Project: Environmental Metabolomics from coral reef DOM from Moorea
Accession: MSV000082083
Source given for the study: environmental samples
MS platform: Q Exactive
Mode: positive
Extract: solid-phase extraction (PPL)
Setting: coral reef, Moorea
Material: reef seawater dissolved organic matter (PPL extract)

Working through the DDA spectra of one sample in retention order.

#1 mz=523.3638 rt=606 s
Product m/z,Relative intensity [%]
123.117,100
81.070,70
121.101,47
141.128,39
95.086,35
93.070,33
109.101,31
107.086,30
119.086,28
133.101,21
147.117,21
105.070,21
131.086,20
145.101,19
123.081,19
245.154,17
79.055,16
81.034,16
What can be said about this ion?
Likely formula C30H50O7 ([M+H]+, ion C30H51O7+).
Peaks: 79.055 = C6H7+; 81.034 = C5H5O+; 81.070 = C6H9+; 93.070 = C7H9+; 95.086 = C7H11+; 105.070 = C8H9+; 107.086 = C8H11+; 109.101 = C8H13+; 119.086 = C9H11+; 121.101 = C9H13+; 123.081 = C8H11O+; 123.117 = C9H15+; 131.086 = C10H11+; 133.101 = C10H13+; 141.128 = C9H17O+; 145.101 = C11H13+; 147.117 = C11H15+; 245.154 = C16H21O2+

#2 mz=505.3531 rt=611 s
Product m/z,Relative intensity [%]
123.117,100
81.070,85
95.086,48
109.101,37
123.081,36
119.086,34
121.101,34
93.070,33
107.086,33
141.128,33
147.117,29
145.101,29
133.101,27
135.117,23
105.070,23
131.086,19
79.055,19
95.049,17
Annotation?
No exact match. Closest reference: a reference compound, CC(C(O)C=CC(C)(C)O)C1CCC2(C)C3C(=O)C=C4C(CCC(O)C4(C)C)C3(C)CCC12C ([M+H]+ 473.3625), shifted by +31.9898 (+O2). Ion C30H49O6+, neutral C30H48O6. The scaffold is a hypothesis.
Peaks: 79.055 = C6H7+; 81.070 = C6H9+; 93.070 = C7H9+; 95.049 = C6H7O+; 95.086 = C7H11+; 105.070 = C8H9+; 107.086 = C8H11+; 109.101 = C8H13+; 119.086 = C9H11+; 121.101 = C9H13+; 123.117 = C9H15+; 131.086 = C10H11+; 133.101 = C10H13+; 135.117 = C10H15+; 145.101 = C11H13+; 147.117 = C11H15+

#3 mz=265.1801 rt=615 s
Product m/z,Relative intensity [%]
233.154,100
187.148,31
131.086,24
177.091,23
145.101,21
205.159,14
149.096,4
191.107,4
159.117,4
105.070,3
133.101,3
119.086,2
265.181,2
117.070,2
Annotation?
Likely formula C16H24O3 ([M+H]+, ion C16H25O3+).
Peaks: 131.086 = C10H11+ (C6H14O3 lost); 145.101 = C11H13+ (C5H12O3 lost); 149.096 = C10H13O+ (C6H12O2 lost); 177.091 = C11H13O2+ (C5H12O lost); 187.148 = C14H19+ (C2H6O3 lost); 205.159 = C14H21O+ (C2H4O2 lost); 233.154 = C15H21O2+ (CH4O lost); 265.181 = C16H25O3+ (precursor)

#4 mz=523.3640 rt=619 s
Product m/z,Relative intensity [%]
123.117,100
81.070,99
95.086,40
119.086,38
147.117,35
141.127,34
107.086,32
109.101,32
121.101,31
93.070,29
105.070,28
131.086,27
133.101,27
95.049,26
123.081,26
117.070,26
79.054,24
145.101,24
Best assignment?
Likely formula C30H50O7 ([M+H]+, ion C30H51O7+).
Peaks: 79.054 = C6H7+; 81.070 = C6H9+; 93.070 = C7H9+; 95.049 = C6H7O+; 95.086 = C7H11+; 105.070 = C8H9+; 107.086 = C8H11+; 109.101 = C8H13+; 117.070 = C9H9+; 119.086 = C9H11+; 121.101 = C9H13+; 123.081 = C8H11O+; 123.117 = C9H15+; 131.086 = C10H11+; 133.101 = C10H13+; 141.127 = C9H17O+; 145.101 = C11H13+; 147.117 = C11H15+

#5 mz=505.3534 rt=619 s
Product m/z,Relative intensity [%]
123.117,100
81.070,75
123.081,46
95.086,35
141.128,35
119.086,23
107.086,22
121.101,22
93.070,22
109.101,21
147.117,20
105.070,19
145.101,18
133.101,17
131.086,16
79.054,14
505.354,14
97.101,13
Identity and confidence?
The ion is C30H49O6+.
Peaks: 79.054 = C6H7+; 81.070 = C6H9+; 93.070 = C7H9+; 95.086 = C7H11+; 97.101 = C7H13+; 105.070 = C8H9+; 107.086 = C8H11+; 109.101 = C8H13+; 119.086 = C9H11+; 121.101 = C9H13+; 123.081 = C8H11O+; 123.117 = C9H15+; 131.086 = C10H11+; 133.101 = C10H13+; 141.128 = C9H17O+; 145.101 = C11H13+; 147.117 = C11H15+; 505.354 = C30H49O6+ (precursor)

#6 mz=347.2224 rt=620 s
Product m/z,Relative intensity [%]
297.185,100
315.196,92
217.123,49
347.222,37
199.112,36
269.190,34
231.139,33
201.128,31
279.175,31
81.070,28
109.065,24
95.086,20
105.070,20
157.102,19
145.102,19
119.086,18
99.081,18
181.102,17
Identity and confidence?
Likely formula C21H30O4 ([M+H]+, ion C21H31O4+).
Peaks: 81.070 = C6H9+; 95.086 = C7H11+; 99.081 = C6H11O+; 105.070 = C8H9+; 109.065 = C7H9O+; 119.086 = C9H11+; 145.102 = C11H13+; 157.102 = C12H13+ (C9H18O4 lost); 181.102 = C14H13+ (C7H18O4 lost); 199.112 = C14H15O+ (C7H16O3 lost); 201.128 = C14H17O+ (C7H14O3 lost); 217.123 = C14H17O2+ (C7H14O2 lost); 231.139 = C15H19O2+ (C6H12O2 lost); 269.190 = C19H25O+ (C2H6O3 lost); 279.175 = C20H23O+ (CH8O3 lost); 297.185 = C20H25O2+ (CH6O2 lost); 315.196 = C20H27O3+ (CH4O lost); 347.222 = C21H31O4+ (precursor)

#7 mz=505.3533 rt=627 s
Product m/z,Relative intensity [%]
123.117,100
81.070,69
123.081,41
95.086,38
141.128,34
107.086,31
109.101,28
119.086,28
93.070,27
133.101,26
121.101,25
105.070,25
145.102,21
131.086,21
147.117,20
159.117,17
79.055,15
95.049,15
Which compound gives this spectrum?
The ion is C30H49O6+.
Peaks: 79.055 = C6H7+; 81.070 = C6H9+; 93.070 = C7H9+; 95.049 = C6H7O+; 95.086 = C7H11+; 105.070 = C8H9+; 107.086 = C8H11+; 109.101 = C8H13+; 119.086 = C9H11+; 121.101 = C9H13+; 123.081 = C8H11O+; 123.117 = C9H15+; 131.086 = C10H11+; 133.101 = C10H13+; 141.128 = C9H17O+; 145.102 = C11H13+; 147.117 = C11H15+; 159.117 = C12H15+

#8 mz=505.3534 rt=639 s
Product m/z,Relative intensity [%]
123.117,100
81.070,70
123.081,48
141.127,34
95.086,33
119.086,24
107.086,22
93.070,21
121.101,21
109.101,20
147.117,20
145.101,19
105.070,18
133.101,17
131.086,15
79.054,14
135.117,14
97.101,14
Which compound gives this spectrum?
The ion is C30H49O6+.
Peaks: 79.054 = C6H7+; 81.070 = C6H9+; 93.070 = C7H9+; 95.086 = C7H11+; 97.101 = C7H13+; 105.070 = C8H9+; 107.086 = C8H11+; 109.101 = C8H13+; 119.086 = C9H11+; 121.101 = C9H13+; 123.081 = C8H11O+; 123.117 = C9H15+; 131.086 = C10H11+; 133.101 = C10H13+; 135.117 = C10H15+; 141.127 = C9H17O+; 145.101 = C11H13+; 147.117 = C11H15+

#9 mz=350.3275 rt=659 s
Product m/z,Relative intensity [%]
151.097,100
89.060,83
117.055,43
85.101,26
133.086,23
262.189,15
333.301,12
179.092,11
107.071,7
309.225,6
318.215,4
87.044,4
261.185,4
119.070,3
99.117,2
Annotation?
Likely formula C19H40O4 ([M+NH4]+, ion C19H44NO4+). Likely class: Organooxygen compounds.
Peaks: 85.101 = C6H13+; 107.071 = C4H11O3+; 117.055 = C5H9O3+; 151.097 = C6H15O4+ (C13H29N lost); 333.301 = C19H41O4+ (NH3 lost)
Chance of each structure for C19H40O4 [M+NH4]+: 2-[2-(2-tridecoxyethoxy)ethoxy]ethanol, CCCCCCCCCCCCCOCCOCCOCCO 0.48; not listed 0.52

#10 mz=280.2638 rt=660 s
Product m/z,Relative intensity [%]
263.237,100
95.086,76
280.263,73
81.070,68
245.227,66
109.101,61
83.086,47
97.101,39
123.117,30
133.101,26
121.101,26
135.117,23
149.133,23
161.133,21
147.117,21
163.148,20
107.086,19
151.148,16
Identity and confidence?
The ion is C18H34NO+. Likely class: Fatty Acyls.
Peaks: 81.070 = C6H9+ (C12H25NO lost); 83.086 = C6H11+ (C12H23NO lost); 95.086 = C7H11+ (C11H23NO lost); 97.101 = C7H13+ (C11H21NO lost); 107.086 = C8H11+ (C10H23NO lost); 109.101 = C8H13+ (C10H21NO lost); 121.101 = C9H13+ (C9H21NO lost); 123.117 = C9H15+ (C9H19NO lost); 133.101 = C10H13+ (C8H21NO lost); 135.117 = C10H15+ (C8H19NO lost); 147.117 = C11H15+ (C7H19NO lost); 149.133 = C11H17+ (C7H17NO lost); 151.148 = C11H19+ (C7H15NO lost); 163.148 = C12H19+ (C6H15NO lost); 245.227 = C18H29+ (H2O + NH3 lost); 263.237 = C18H31O+ (NH3 lost); 280.263 = C18H34NO+ (precursor)

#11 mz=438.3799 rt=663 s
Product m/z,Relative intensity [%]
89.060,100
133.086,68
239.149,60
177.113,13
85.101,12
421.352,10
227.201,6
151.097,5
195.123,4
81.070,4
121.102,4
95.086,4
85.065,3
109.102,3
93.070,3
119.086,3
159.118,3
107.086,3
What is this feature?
Likely formula C23H48O6 ([M+NH4]+, ion C23H52NO6+). Likely class: Organooxygen compounds.
Peaks: 81.070 = C6H9+; 85.101 = C6H13+; 151.097 = C6H15O4+; 195.123 = C8H19O5+; 227.201 = C14H27O2+; 239.149 = C10H23O6+ (C13H29N lost); 421.352 = C23H49O6+ (NH3 lost)
Chance of each structure for C23H48O6 [M+NH4]+: 2-[2-[2-[2-(2-tridecoxyethoxy)ethoxy]ethoxy]ethoxy]ethanol, CCCCCCCCCCCCCOCCOCCOCCOCCOCCO 0.30; not listed 0.70

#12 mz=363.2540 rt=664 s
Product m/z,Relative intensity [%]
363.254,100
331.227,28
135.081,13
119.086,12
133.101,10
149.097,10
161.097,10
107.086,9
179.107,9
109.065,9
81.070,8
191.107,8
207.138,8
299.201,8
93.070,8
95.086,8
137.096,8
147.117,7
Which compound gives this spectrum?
The ion is C22H35O4+.
Peaks: 81.070 = C6H9+; 93.070 = C7H9+; 95.086 = C7H11+; 107.086 = C8H11+; 109.065 = C7H9O+; 119.086 = C9H11+; 133.101 = C10H13+; 135.081 = C9H11O+; 137.096 = C9H13O+; 147.117 = C11H15+; 149.097 = C10H13O+; 161.097 = C11H13O+; 179.107 = C11H15O2+ (C11H20O2 lost); 191.107 = C12H15O2+ (C10H20O2 lost); 207.138 = C13H19O2+ (C9H16O2 lost); 299.201 = C20H27O2+ (C2H8O2 lost); 331.227 = C21H31O3+ (CH4O lost); 363.254 = C22H35O4+ (precursor)

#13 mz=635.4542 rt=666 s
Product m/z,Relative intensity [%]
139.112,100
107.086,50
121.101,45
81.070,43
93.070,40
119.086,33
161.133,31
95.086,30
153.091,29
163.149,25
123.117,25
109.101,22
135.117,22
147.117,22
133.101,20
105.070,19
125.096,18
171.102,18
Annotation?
Tentative composition C37H63O8+.
Peaks: 81.070 = C6H9+; 93.070 = C7H9+; 95.086 = C7H11+; 105.070 = C8H9+; 107.086 = C8H11+; 109.101 = C8H13+; 119.086 = C9H11+; 121.101 = C9H13+; 123.117 = C9H15+; 125.096 = C8H13O+; 133.101 = C10H13+; 135.117 = C10H15+; 139.112 = C9H15O+; 147.117 = C11H15+; 153.091 = C9H13O2+; 161.133 = C12H17+; 163.149 = C12H19+; 171.102 = C9H15O3+

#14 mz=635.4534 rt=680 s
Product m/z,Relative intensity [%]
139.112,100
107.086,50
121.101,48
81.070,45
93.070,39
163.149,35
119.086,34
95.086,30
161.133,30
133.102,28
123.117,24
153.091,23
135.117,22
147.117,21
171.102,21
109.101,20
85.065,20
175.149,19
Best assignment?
Tentative composition C37H63O8+.
Peaks: 81.070 = C6H9+; 85.065 = C5H9O+; 93.070 = C7H9+; 95.086 = C7H11+; 107.086 = C8H11+; 109.101 = C8H13+; 119.086 = C9H11+; 121.101 = C9H13+; 123.117 = C9H15+; 133.102 = C10H13+; 135.117 = C10H15+; 139.112 = C9H15O+; 147.117 = C11H15+; 153.091 = C9H13O2+; 161.133 = C12H17+; 163.149 = C12H19+; 171.102 = C9H15O3+; 175.149 = C13H19+

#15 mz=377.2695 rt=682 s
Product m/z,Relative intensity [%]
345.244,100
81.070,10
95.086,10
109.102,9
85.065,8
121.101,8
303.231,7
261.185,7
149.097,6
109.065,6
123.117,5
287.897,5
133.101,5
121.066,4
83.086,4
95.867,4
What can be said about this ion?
The ion is C23H37O4+.
Peaks: 81.070 = C6H9+; 83.086 = C6H11+; 85.065 = C5H9O+; 95.086 = C7H11+; 109.065 = C7H9O+; 109.102 = C8H13+; 121.066 = C8H9O+; 121.101 = C9H13+; 123.117 = C9H15+; 133.101 = C10H13+; 149.097 = C10H13O+; 261.185 = C17H25O2+ (C6H12O2 lost); 345.244 = C22H33O3+ (CH4O lost)

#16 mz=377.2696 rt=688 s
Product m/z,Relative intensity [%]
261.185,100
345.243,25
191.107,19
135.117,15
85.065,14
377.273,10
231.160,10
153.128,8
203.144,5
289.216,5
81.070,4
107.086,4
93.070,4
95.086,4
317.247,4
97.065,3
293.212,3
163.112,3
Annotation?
The ion is C23H37O4+.
Peaks: 85.065 = C5H9O+; 135.117 = C10H15+; 153.128 = C10H17O+; 191.107 = C12H15O2+ (C11H22O2 lost); 203.144 = C14H19O+ (C9H18O3 lost); 231.160 = C12H23O4+ (C11H14 lost); 261.185 = C17H25O2+ (C6H12O2 lost); 289.216 = C19H29O2+ (C4H8O2 lost); 345.243 = C22H33O3+ (CH4O lost); 377.273 = C23H37O4+ (precursor)

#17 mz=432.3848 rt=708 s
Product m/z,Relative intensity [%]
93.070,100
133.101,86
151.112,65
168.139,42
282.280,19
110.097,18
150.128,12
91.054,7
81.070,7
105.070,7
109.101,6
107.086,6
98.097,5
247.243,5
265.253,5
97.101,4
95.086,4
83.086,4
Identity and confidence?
Likely formula C28H49NO2 ([M+H]+, ion C28H50NO2+).
Peaks: 81.070 = C6H9+; 83.086 = C6H11+; 91.054 = C7H7+; 93.070 = C7H9+; 95.086 = C7H11+; 97.101 = C7H13+; 98.097 = C6H12N+; 105.070 = C8H9+; 107.086 = C8H11+; 109.101 = C8H13+; 110.097 = C7H12N+; 133.101 = C10H13+; 150.128 = C10H16N+; 151.112 = C10H15O+; 168.139 = C10H18NO+; 247.243 = C18H31+ (C10H19NO2 lost); 265.253 = C18H33O+ (C10H17NO lost); 282.280 = C18H36NO+ (C10H14O lost)

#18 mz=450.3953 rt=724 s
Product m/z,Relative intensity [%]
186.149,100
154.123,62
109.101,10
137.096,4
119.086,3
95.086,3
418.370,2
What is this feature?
The ion is C28H52NO3+. Likely class: Fatty Acyls.
Peaks: 109.101 = C8H13+; 154.123 = C9H16NO+; 186.149 = C10H20NO2+

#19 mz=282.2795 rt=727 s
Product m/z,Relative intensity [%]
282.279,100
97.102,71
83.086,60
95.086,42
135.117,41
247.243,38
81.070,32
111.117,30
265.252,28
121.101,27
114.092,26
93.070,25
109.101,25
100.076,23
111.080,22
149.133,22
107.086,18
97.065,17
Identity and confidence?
The ion is C18H36NO+. Likely class: Fatty Acyls. Possibly formed in the source.
Peaks: 81.070 = C6H9+; 83.086 = C6H11+ (C12H25NO lost); 93.070 = C7H9+ (C11H27NO lost); 95.086 = C7H11+ (C11H25NO lost); 97.065 = C6H9O+ (C12H27N lost); 97.102 = C7H13+ (C11H23NO lost); 100.076 = C5H10NO+ (C13H26 lost); 107.086 = C8H11+ (C10H25NO lost); 109.101 = C8H13+ (C10H23NO lost); 111.080 = C7H11O+ (C11H25N lost); 111.117 = C8H15+ (C10H21NO lost); 114.092 = C6H12NO+ (C12H24 lost); 121.101 = C9H13+ (C9H23NO lost); 135.117 = C10H15+ (C8H21NO lost); 149.133 = C11H17+ (C7H19NO lost); 247.243 = C18H31+ (H2O + NH3 lost); 265.252 = C18H33O+ (NH3 lost); 282.279 = C18H36NO+ (precursor)

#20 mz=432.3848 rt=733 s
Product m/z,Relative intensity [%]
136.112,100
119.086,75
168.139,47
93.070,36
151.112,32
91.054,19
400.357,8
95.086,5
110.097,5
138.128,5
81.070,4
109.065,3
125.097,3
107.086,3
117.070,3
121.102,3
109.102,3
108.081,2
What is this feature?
Likely formula C28H49NO2 ([M+H]+, ion C28H50NO2+).
Peaks: 81.070 = C6H9+; 91.054 = C7H7+; 93.070 = C7H9+; 95.086 = C7H11+; 110.097 = C7H12N+; 119.086 = C9H11+; 136.112 = C9H14N+; 138.128 = C9H16N+; 151.112 = C10H15O+; 168.139 = C10H18NO+; 400.357 = C27H46NO+ (CH4O lost)

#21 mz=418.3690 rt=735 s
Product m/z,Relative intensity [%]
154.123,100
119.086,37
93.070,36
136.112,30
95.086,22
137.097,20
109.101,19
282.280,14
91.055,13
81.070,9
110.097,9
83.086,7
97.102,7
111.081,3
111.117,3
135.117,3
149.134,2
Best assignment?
Tentative composition C27H48NO2+.
Peaks: 81.070 = C6H9+; 83.086 = C6H11+; 91.055 = C7H7+; 93.070 = C7H9+; 95.086 = C7H11+; 97.102 = C7H13+; 109.101 = C8H13+; 110.097 = C7H12N+; 119.086 = C9H11+; 136.112 = C9H14N+; 137.097 = C9H13O+; 154.123 = C9H16NO+; 282.280 = C18H36NO+ (C9H12O lost)

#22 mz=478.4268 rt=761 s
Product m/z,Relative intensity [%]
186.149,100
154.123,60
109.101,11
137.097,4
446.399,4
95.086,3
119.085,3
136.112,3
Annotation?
Likely formula C30H55NO3 ([M+H]+, ion C30H56NO3+).
Peaks: 109.101 = C8H13+; 154.123 = C9H16NO+; 186.149 = C10H20NO2+
Chance of each structure for C30H55NO3 [M+H]+: CCCCCCCCC=CCCCCCCCCCC(=O)NCC1(CC(=O)OC)CCCCC1 (in silico) 0.14; not listed 0.86

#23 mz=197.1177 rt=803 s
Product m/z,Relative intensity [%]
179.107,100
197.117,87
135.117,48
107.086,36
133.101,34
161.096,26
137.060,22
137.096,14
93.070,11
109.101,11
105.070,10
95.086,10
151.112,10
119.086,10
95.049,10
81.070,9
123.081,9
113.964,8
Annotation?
Level 2: Loliolide | C11H16O3 | [M+H]+ | CC1(C)CC(O)CC2(C)OC(=O)C=C12 No standard was run, so an isomer is possible. Class: Benzofurans.
Peaks: 81.070 = C6H9+ (C5H8O3 lost); 93.070 = C7H9+ (C4H8O3 lost); 95.049 = C6H7O+ (C5H10O2 lost); 95.086 = C7H11+ (C4H6O3 lost); 105.070 = C8H9+ (C3H8O3 lost); 107.086 = C8H11+ (C3H6O3 lost); 109.101 = C8H13+ (C3H4O3 lost); 119.086 = C9H11+ (C2H6O3 lost); 123.081 = C8H11O+ (C3H6O2 lost); 133.101 = C10H13+ (CH2O2 + H2O lost); 135.117 = C10H15+ (CH2O3 lost); 137.060 = C8H9O2+ (C3H8O lost); 137.096 = C9H13O+ (C2H4O2 lost); 151.112 = C10H15O+ (CH2O2 lost); 161.096 = C11H13O+ (2 H2O lost); 179.107 = C11H15O2+ (H2O lost); 197.117 = C11H17O3+ (precursor)

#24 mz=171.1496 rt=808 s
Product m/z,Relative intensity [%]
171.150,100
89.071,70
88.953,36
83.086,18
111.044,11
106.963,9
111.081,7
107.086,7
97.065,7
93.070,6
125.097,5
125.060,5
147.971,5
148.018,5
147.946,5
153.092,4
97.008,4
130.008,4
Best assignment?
Likely formula C9H18N2O ([M+H]+, ion C9H19N2O+).
Peaks: 83.086 = C6H11+ (C3H8N2O lost); 89.071 = C3H9N2O+ (C6H10 lost); 93.070 = C7H9+ (C2H10N2O lost); 97.065 = C6H9O+ (C3H10N2 lost); 107.086 = C8H11+ (CH8N2O lost); 111.081 = C7H11O+ (C2H8N2 lost); 125.097 = C8H13O+ (CH6N2 lost); 171.150 = C9H19N2O+ (precursor)

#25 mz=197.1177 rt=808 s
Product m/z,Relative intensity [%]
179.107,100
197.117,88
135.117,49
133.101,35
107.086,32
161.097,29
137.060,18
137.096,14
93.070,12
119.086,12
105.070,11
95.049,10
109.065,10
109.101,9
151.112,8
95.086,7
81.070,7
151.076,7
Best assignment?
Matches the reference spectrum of Loliolide. Formula C11H16O3, ion [M+H]+, structure OC1CC(C)(C)C2=CC(=O)OC2(C)C1. (Benzofurans).
Peaks: 81.070 = C6H9+ (C5H8O3 lost); 93.070 = C7H9+ (C4H8O3 lost); 95.049 = C6H7O+ (C5H10O2 lost); 95.086 = C7H11+ (C4H6O3 lost); 105.070 = C8H9+ (C3H8O3 lost); 107.086 = C8H11+ (C3H6O3 lost); 109.065 = C7H9O+ (C4H8O2 lost); 109.101 = C8H13+ (C3H4O3 lost); 119.086 = C9H11+ (C2H6O3 lost); 133.101 = C10H13+ (CH2O2 + H2O lost); 135.117 = C10H15+ (CH2O3 lost); 137.060 = C8H9O2+ (C3H8O lost); 137.096 = C9H13O+ (C2H4O2 lost); 151.076 = C9H11O2+ (C2H6O lost); 151.112 = C10H15O+ (CH2O2 lost); 161.097 = C11H13O+ (2 H2O lost); 179.107 = C11H15O2+ (H2O lost); 197.117 = C11H17O3+ (precursor)

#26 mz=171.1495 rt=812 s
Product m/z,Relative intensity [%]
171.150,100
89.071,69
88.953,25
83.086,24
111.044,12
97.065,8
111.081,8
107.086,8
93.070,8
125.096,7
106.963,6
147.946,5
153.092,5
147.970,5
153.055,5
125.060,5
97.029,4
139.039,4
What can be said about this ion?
Likely formula C9H18N2O ([M+H]+, ion C9H19N2O+).
Peaks: 83.086 = C6H11+ (C3H8N2O lost); 89.071 = C3H9N2O+ (C6H10 lost); 93.070 = C7H9+ (C2H10N2O lost); 97.065 = C6H9O+ (C3H10N2 lost); 107.086 = C8H11+ (CH8N2O lost); 111.081 = C7H11O+ (C2H8N2 lost); 125.096 = C8H13O+ (CH6N2 lost); 171.150 = C9H19N2O+ (precursor)

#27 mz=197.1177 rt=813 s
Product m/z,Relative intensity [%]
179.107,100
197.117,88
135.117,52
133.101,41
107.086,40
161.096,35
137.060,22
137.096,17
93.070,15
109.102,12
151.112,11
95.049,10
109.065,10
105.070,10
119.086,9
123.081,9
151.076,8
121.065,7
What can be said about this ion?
Level 2: Loliolide | C11H16O3 | [M+H]+ | CC1(C)CC(O)CC2(C)OC(=O)C=C12. (Organoheterocyclic compounds / Benzofurans).
Peaks: 93.070 = C7H9+ (C4H8O3 lost); 95.049 = C6H7O+ (C5H10O2 lost); 105.070 = C8H9+ (C3H8O3 lost); 107.086 = C8H11+ (C3H6O3 lost); 109.065 = C7H9O+ (C4H8O2 lost); 109.102 = C8H13+ (C3H4O3 lost); 119.086 = C9H11+ (C2H6O3 lost); 121.065 = C8H9O+ (C3H8O2 lost); 123.081 = C8H11O+ (C3H6O2 lost); 133.101 = C10H13+ (CH2O2 + H2O lost); 135.117 = C10H15+ (CH2O3 lost); 137.060 = C8H9O2+ (C3H8O lost); 137.096 = C9H13O+ (C2H4O2 lost); 151.076 = C9H11O2+ (C2H6O lost); 151.112 = C10H15O+ (CH2O2 lost); 161.096 = C11H13O+ (2 H2O lost); 179.107 = C11H15O2+ (H2O lost); 197.117 = C11H17O3+ (precursor)

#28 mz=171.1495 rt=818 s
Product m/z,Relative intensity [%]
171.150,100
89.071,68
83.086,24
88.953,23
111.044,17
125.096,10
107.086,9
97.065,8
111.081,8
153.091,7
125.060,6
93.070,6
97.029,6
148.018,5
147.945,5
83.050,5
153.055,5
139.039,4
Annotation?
Likely formula C9H18N2O ([M+H]+, ion C9H19N2O+).
Peaks: 83.050 = C5H7O+ (C4H12N2 lost); 83.086 = C6H11+ (C3H8N2O lost); 89.071 = C3H9N2O+ (C6H10 lost); 93.070 = C7H9+ (C2H10N2O lost); 97.065 = C6H9O+ (C3H10N2 lost); 107.086 = C8H11+ (CH8N2O lost); 111.081 = C7H11O+ (C2H8N2 lost); 125.096 = C8H13O+ (CH6N2 lost); 171.150 = C9H19N2O+ (precursor)

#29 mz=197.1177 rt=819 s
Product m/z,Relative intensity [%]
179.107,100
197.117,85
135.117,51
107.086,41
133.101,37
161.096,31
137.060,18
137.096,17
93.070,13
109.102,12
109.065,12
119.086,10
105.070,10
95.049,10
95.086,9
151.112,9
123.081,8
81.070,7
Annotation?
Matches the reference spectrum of Loliolide. Formula C11H16O3, ion [M+H]+, structure CC1(C)CC(O)CC2(C)OC(=O)C=C12. Compound class: Organoheterocyclic compounds / Benzofurans.
Peaks: 81.070 = C6H9+ (C5H8O3 lost); 93.070 = C7H9+ (C4H8O3 lost); 95.049 = C6H7O+ (C5H10O2 lost); 95.086 = C7H11+ (C4H6O3 lost); 105.070 = C8H9+ (C3H8O3 lost); 107.086 = C8H11+ (C3H6O3 lost); 109.065 = C7H9O+ (C4H8O2 lost); 109.102 = C8H13+ (C3H4O3 lost); 119.086 = C9H11+ (C2H6O3 lost); 123.081 = C8H11O+ (C3H6O2 lost); 133.101 = C10H13+ (CH2O2 + H2O lost); 135.117 = C10H15+ (CH2O3 lost); 137.060 = C8H9O2+ (C3H8O lost); 137.096 = C9H13O+ (C2H4O2 lost); 151.112 = C10H15O+ (CH2O2 lost); 161.096 = C11H13O+ (2 H2O lost); 179.107 = C11H15O2+ (H2O lost); 197.117 = C11H17O3+ (precursor)
